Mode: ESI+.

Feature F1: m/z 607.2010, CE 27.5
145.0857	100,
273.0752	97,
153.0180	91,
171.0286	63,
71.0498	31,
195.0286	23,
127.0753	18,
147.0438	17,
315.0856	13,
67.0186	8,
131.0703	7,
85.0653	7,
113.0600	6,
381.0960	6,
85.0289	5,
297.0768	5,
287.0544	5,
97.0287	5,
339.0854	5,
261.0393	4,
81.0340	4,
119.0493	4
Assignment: C29H35O14+; most likely C29H34O14 as [M+H]+. No structure assigned. Likely class: Flavonoids. Estimated probability 0.93.
Fragment ions: 67.0186 C4H3O+; 71.0498 C4H7O+; 81.0340 C5H5O+; 85.0289 C4H5O2+; 85.0653 C5H9O+; 97.0287 C5H5O2+; 113.0600 C6H9O2+; 119.0493 C8H7O+; 127.0753 C7H11O2+; 131.0703 C6H11O3+; 145.0857 C7H13O3+; 147.0438 C9H7O2+; 153.0180 C7H5O4+; 171.0286 C7H7O5+; 195.0286 C9H7O5+; 261.0393 C13H9O6+; 273.0752 C15H13O5+; 287.0544 C15H11O6+; 297.0768 C17H13O5+; 315.0856 C17H15O6+; 339.0854 C19H15O6+; 381.0960 C21H17O7+

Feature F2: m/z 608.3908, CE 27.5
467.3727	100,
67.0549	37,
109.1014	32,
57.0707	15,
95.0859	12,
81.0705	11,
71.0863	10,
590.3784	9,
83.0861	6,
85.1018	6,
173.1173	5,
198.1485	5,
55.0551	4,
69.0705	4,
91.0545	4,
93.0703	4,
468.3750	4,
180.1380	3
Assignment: Composition C30H59NO9P+; not identified further. Likely class: Glycerophospholipids. Estimated probability 0.99.
Fragment ions: 55.0551 C4H7+; 57.0707 C4H9+; 67.0549 C5H7+; 69.0705 C5H9+; 71.0863 C5H11+; 81.0705 C6H9+; 83.0861 C6H11+; 85.1018 C6H13+; 95.0859 C7H11+; 109.1014 C8H13+; 173.1173 C9H17O3+; 198.1485 C11H20NO2+; 467.3727 C28H51O5+

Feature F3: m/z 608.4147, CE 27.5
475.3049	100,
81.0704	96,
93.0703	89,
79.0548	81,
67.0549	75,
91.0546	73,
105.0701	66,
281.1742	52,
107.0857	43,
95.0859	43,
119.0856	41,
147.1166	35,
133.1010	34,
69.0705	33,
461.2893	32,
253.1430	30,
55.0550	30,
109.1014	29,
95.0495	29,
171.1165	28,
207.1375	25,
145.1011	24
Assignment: C34H58NO8+; most likely C34H54O8 as [M+NH4]+. No structure assigned. Estimated probability 0.94.
Fragment ions: 55.0550 C4H7+; 67.0549 C5H7+; 69.0705 C5H9+; 79.0548 C6H7+; 81.0704 C6H9+; 91.0546 C7H7+; 93.0703 C7H9+; 95.0495 C6H7O+; 95.0859 C7H11+; 105.0701 C8H9+; 107.0857 C8H11+; 109.1014 C8H13+; 119.0856 C9H11+; 133.1010 C10H13+; 145.1011 C11H13+; 147.1166 C11H15+; 171.1165 C13H15+; 207.1375 C13H19O2+; 253.1430 C14H21O4+; 281.1742 C16H25O4+; 461.2893 C27H41O6+; 475.3049 C28H43O6+

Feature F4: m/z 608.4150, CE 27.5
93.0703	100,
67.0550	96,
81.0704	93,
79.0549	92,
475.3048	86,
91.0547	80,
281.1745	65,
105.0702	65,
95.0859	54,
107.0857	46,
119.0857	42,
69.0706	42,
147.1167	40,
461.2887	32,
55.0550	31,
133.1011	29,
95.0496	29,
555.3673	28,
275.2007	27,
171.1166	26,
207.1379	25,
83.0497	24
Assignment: C34H58NO8+; most likely C34H54O8 as [M+NH4]+. No structure assigned. Estimated probability 0.94.
Fragment ions: 55.0550 C4H7+; 67.0550 C5H7+; 69.0706 C5H9+; 79.0549 C6H7+; 81.0704 C6H9+; 83.0497 C5H7O+; 91.0547 C7H7+; 93.0703 C7H9+; 95.0496 C6H7O+; 95.0859 C7H11+; 105.0702 C8H9+; 107.0857 C8H11+; 119.0857 C9H11+; 133.1011 C10H13+; 147.1167 C11H15+; 171.1166 C13H15+; 207.1379 C13H19O2+; 275.2007 C18H27O2+; 281.1745 C16H25O4+; 461.2887 C27H41O6+; 475.3048 C28H43O6+; 555.3673 C34H51O6+ loss of 2 H2O + NH3

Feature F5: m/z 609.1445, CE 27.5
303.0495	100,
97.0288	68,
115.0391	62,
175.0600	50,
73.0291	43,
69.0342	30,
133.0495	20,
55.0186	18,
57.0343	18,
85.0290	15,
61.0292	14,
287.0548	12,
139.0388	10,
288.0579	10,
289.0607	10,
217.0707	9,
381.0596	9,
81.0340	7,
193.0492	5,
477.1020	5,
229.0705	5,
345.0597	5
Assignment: C27H29O16+; most likely C27H28O16 as [M+H]+. No structure assigned. Likely class: Flavonoids. Estimated probability 0.98.
Fragment ions: 55.0186 C3H3O+; 57.0343 C3H5O+; 61.0292 C2H5O2+; 69.0342 C4H5O+; 73.0291 C3H5O2+; 81.0340 C5H5O+; 85.0290 C4H5O2+; 97.0288 C5H5O2+; 115.0391 C5H7O3+; 133.0495 C5H9O4+; 139.0388 C7H7O3+; 175.0600 C7H11O5+; 193.0492 C10H9O4+; 217.0707 C9H13O6+; 229.0705 C10H13O6+; 287.0548 C15H11O6+; 303.0495 C15H11O7+; 345.0597 C17H13O8+; 381.0596 C20H13O8+; 477.1020 C22H21O12+

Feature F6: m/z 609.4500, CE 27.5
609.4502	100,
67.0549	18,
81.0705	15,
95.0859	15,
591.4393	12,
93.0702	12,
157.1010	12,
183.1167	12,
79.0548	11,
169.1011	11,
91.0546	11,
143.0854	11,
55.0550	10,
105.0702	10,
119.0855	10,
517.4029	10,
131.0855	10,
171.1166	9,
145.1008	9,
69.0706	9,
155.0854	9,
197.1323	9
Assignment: Composition C39H61O5+; not identified further. Estimated probability 0.95.
Fragment ions: 55.0550 C4H7+; 67.0549 C5H7+; 69.0706 C5H9+; 79.0548 C6H7+; 81.0705 C6H9+; 91.0546 C7H7+; 93.0702 C7H9+; 95.0859 C7H11+; 105.0702 C8H9+; 119.0855 C9H11+; 131.0855 C10H11+; 143.0854 C11H11+; 145.1008 C11H13+; 155.0854 C12H11+; 157.1010 C12H13+; 169.1011 C13H13+; 171.1166 C13H15+; 183.1167 C14H15+; 197.1323 C15H17+; 517.4029 C36H53O2+ loss of C3H8O3; 591.4393 C39H59O4+ loss of H2O; 609.4502 precursor

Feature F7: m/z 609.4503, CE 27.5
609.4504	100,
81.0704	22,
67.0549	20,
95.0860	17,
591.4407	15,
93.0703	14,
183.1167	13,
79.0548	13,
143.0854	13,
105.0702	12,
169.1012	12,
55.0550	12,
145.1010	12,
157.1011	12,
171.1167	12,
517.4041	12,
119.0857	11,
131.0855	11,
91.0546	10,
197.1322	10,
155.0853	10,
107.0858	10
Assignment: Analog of DG 36:6; mass difference -4.0313, -H4. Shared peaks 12, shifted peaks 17. Likely C39H60O5, observed as [M+H]+. The link is tentative.
Fragment ions: 55.0550 C4H7+; 67.0549 C5H7+; 79.0548 C6H7+; 81.0704 C6H9+; 91.0546 C7H7+; 93.0703 C7H9+; 95.0860 C7H11+; 105.0702 C8H9+; 107.0858 C8H11+; 119.0857 C9H11+; 131.0855 C10H11+; 143.0854 C11H11+; 145.1010 C11H13+; 155.0853 C12H11+; 157.1011 C12H13+; 169.1012 C13H13+; 171.1167 C13H15+; 183.1167 C14H15+; 197.1322 C15H17+; 609.4504 precursor

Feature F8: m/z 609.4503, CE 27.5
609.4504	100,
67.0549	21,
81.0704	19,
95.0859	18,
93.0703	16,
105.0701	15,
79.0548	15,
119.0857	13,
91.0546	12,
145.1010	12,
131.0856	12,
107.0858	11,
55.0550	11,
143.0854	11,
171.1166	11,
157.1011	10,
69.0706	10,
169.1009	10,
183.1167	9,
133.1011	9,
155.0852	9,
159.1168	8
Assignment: Composition C39H61O5+; not identified further. Estimated probability 0.95.
Fragment ions: 55.0550 C4H7+; 67.0549 C5H7+; 69.0706 C5H9+; 79.0548 C6H7+; 81.0704 C6H9+; 91.0546 C7H7+; 93.0703 C7H9+; 95.0859 C7H11+; 105.0701 C8H9+; 107.0858 C8H11+; 119.0857 C9H11+; 131.0856 C10H11+; 133.1011 C10H13+; 143.0854 C11H11+; 145.1010 C11H13+; 155.0852 C12H11+; 157.1011 C12H13+; 159.1168 C12H15+; 169.1009 C13H13+; 171.1166 C13H15+; 183.1167 C14H15+; 609.4504 precursor
